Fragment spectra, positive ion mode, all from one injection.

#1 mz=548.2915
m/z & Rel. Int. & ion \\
104.1068 & 49 & C5H14NO+ \\
184.0727 & 100 &  \\
194.9996 & 35 &  \\
207.9964 & 65 &  \\
341.3012 & 69 &  \\
342.3052 & 38 &  \\
443.2469 & 21 &  \\
461.2613 & 92 &  \\
462.2630 & 17 &  \\
487.2767 & 32 & C23H45NaO7P+ \\
Best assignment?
The ion is C24H48NNaO9P+. Class: Glycerophospholipids. (p = 1.00). Observed at 7.5 min.

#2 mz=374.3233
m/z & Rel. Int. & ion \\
93.0708 & 44 & C7H9+ \\
95.0862 & 65 & C7H11+ \\
107.0868 & 36 &  \\
109.1011 & 40 & C8H13+ \\
121.1027 & 83 &  \\
135.1171 & 100 & C10H15+ \\
149.1323 & 30 & C11H17+ \\
247.2402 & 29 &  \\
265.2530 & 48 & C18H33O+ \\
339.2885 & 25 & C21H39O3+ \\
Identity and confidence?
C21H40O4, seen as [M+NH4]+: MG 18:1. The chain is known only by its carbons and double bonds. Observed at 8.4 min.

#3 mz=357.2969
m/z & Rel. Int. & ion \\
79.0546 & 30 & C6H7+ \\
81.0725 & 29 &  \\
93.0709 & 45 &  \\
95.0862 & 75 & C7H11+ \\
97.1019 & 28 & C7H13+ \\
107.0863 & 68 & C8H11+ \\
109.1030 & 65 &  \\
121.1017 & 100 & C9H13+ \\
135.1173 & 95 & C10H15+ \\
149.1326 & 36 & C11H17+ \\
Annotation?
[M+H]+ of C21H40O4. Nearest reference: MG 18:1; the fit is partial. The chain is known only by its carbons and double bonds. Observed at 8.4 min.

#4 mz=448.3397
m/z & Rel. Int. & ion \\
98.9852 & 12 &  \\
113.0014 & 7 &  \\
119.0494 & 17 & C8H7O+ \\
123.0449 & 17 & C7H7O2+ \\
136.0765 & 100 & C8H10NO+ \\
137.0828 & 5 &  \\
147.0452 & 15 &  \\
155.0120 & 6 &  \\
165.0549 & 46 & C9H9O3+ \\
182.0826 & 16 &  \\
What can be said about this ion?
The ion is C27H46NO4+. Class: Carboxylic acids and derivatives. (p = 1.00). Observed at 8.5 min.

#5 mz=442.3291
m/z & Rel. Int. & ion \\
95.0868 & 6 &  \\
98.9850 & 10 &  \\
120.0806 & 100 & C8H10N+ \\
121.0691 & 5 &  \\
121.0862 & 14 &  \\
131.0461 & 6 &  \\
180.1083 & 13 &  \\
181.1098 & 5 &  \\
189.1270 & 7 & C13H17O+ \\
313.2711 & 6 &  \\
Annotation?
The ion is C28H44NO3+. (p = 0.99). Observed at 8.9 min.

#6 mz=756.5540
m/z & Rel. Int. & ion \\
184.0724 & 100 & C5H15NO4P+ \\
756.5565 & 22 & C42H79NO8P+ precursor \\
Which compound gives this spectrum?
Ion C42H79NO8P+, likely [M+H]+ of C42H78NO8P; structure open. (p = 0.98). Observed at 9.9 min.

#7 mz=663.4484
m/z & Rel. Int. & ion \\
383.1401 & 19 & C22H24O4P+ \\
439.2009 & 18 & C26H32O4P+ \\
440.2021 & 12 &  \\
495.2672 & 100 & C30H40O4P+ \\
496.2626 & 41 &  \\
551.3343 & 60 &  \\
552.3257 & 24 &  \\
607.3909 & 26 & C38H56O4P+ \\
608.3868 & 20 &  \\
663.4554 & 11 & C42H64O4P+ precursor \\
Annotation?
[M+H]+ of Tris(2,4-di-tert-butylphenyl)phosphate (C42H63O4P); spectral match. CC(C)(C)c1ccc(OP(=O)(Oc2ccc(C(C)(C)C)cc2C(C)(C)C)Oc2ccc(C(C)(C)C)cc2C(C)(C)C)c(C(C)(C)C)c1 Isomers are not excluded. Compound class: Organic acids and derivatives > Organic phosphoric acids and derivatives. Observed at 12.1 min.

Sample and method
Organism: Mus musculus
Instrument: maXis 4G
Preparation in this study: Samples extracted with methanol-water (7:3) with sulfadimethoxine internal standard; reverse phase C18 LC-MS on a maXis qTOF, positive electrospray.
Treatment: vehicle
Material: jejunum
Extract: methanol-water (7:3)
Data set: Bile acids gavage experiment
Keywords: bile acids, mice
